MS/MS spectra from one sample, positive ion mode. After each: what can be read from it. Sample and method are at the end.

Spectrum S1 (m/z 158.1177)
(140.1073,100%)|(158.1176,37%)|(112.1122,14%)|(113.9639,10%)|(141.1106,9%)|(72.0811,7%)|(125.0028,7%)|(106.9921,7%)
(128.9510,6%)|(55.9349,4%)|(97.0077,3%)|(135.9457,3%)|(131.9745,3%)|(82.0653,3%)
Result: Ion formula C8H16NO2+; adduct and structure open. Estimated probability 1.00. It comes off at 64 s.
Annotated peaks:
- m/z 72.0811 C4H10N+ loss of C4H6O2
- m/z 112.1122 C7H14N+ loss of CH2O2
- m/z 140.1073 C8H14NO+ loss of H2O
- m/z 158.1176 C8H16NO2+ (precursor)

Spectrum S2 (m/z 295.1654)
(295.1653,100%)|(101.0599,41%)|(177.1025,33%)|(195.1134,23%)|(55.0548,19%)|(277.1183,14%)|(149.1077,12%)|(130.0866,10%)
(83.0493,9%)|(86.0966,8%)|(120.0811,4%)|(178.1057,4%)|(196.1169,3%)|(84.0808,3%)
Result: Ion formula C15H23N2O4+; adduct and structure open. Estimated probability 0.95. It comes off at 64 s.
Annotated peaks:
- m/z 55.0548 C4H7+
- m/z 83.0493 C5H7O+
- m/z 84.0808 C5H10N+
- m/z 86.0966 C5H12N+
- m/z 101.0599 C5H9O2+
- m/z 120.0811 C8H10N+
- m/z 130.0866 C6H12NO2+
- m/z 149.1077 C9H13N2+
- m/z 177.1025 C10H13N2O+
- m/z 195.1134 C10H15N2O2+
- m/z 295.1653 C15H23N2O4+ (precursor)

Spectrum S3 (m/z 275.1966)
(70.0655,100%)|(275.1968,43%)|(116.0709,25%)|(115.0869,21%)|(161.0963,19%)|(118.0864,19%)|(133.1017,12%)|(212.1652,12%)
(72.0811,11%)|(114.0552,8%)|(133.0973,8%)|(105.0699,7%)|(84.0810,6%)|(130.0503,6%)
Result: Ion C13H27N2O4+, likely [M+H]+ of C13H26N2O4; structure open. Class: Carboxylic acids and derivatives. Estimated probability 0.84. It comes off at 63 s.
Annotated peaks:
- m/z 70.0655 C4H8N+
- m/z 72.0811 C4H10N+
- m/z 84.0810 C5H10N+
- m/z 105.0699 C8H9+
- m/z 114.0552 C5H8NO2+
- m/z 115.0869 C5H11N2O+
- m/z 116.0709 C5H10NO2+
- m/z 118.0864 C5H12NO2+
- m/z 130.0503 C5H8NO3+
- m/z 133.0973 C5H13N2O2+
- m/z 133.1017 C10H13+
- m/z 161.0963 C11H13O+
- m/z 212.1652 C12H22NO2+ loss of CH5NO2
- m/z 275.1968 C13H27N2O4+ (precursor)
Chance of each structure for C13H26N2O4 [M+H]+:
- CCCCCC(O)CC(=O)NC(CCCN)C(=O)O (in silico) (0.11)
- CCCCCCC(O)C(=O)NC(CCCN)C(=O)O (in silico) (0.06)
- not listed (0.83)

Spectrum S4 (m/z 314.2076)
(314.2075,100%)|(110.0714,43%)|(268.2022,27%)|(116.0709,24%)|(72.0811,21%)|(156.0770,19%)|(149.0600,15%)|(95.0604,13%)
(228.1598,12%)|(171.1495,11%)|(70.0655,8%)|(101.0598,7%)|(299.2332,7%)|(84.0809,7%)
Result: Ion C15H28N3O4+, likely [M+H]+ of C15H27N3O4; structure open. Estimated probability 0.92. It comes off at 65 s.
Annotated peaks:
- m/z 70.0655 C4H8N+
- m/z 72.0811 C4H10N+
- m/z 84.0809 C5H10N+
- m/z 95.0604 C5H7N2+
- m/z 101.0598 C5H9O2+
- m/z 110.0714 C5H8N3+
- m/z 116.0709 C5H10NO2+
- m/z 149.0600 C9H9O2+
- m/z 156.0770 C6H10N3O2+
- m/z 171.1495 C9H19N2O+
- m/z 228.1598 C12H22NO3+ loss of C3H6N2O
- m/z 268.2022 C14H26N3O2+ loss of CH2O2
- m/z 314.2075 C15H28N3O4+ (precursor)
Chance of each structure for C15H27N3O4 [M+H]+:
- Val-Val-Pro, CC(C)C(N)C(=O)NC(C(=O)N1CCCC1C(=O)O)C(C)C (0.16)
- not listed (0.84)

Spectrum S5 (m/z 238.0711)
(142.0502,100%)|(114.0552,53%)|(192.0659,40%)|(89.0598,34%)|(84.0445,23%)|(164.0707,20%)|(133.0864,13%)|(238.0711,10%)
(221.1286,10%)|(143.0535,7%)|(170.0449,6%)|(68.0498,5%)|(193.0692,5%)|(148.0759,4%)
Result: Ion C11H12NO5+, likely [M+H]+ of C11H11NO5; structure open. Class: Carboxylic acids and derivatives. Estimated probability 0.97. It comes off at 66 s.
Annotated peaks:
- m/z 68.0498 C4H6N+
- m/z 84.0445 C4H6NO+
- m/z 114.0552 C5H8NO2+
- m/z 142.0502 C6H8NO3+ loss of C5H4O2
- m/z 148.0759 C9H10NO+ loss of C2H2O4
- m/z 164.0707 C9H10NO2+ loss of C2H2O3
- m/z 170.0449 C7H8NO4+ loss of C4H4O
- m/z 192.0659 C10H10NO3+ loss of CH2O2
- m/z 238.0711 C11H12NO5+ (precursor)
Chance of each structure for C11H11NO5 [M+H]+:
- O=C(CN1C(=O)CCC1C(=O)O)c1ccco1 (0.43)
- not listed (0.57)
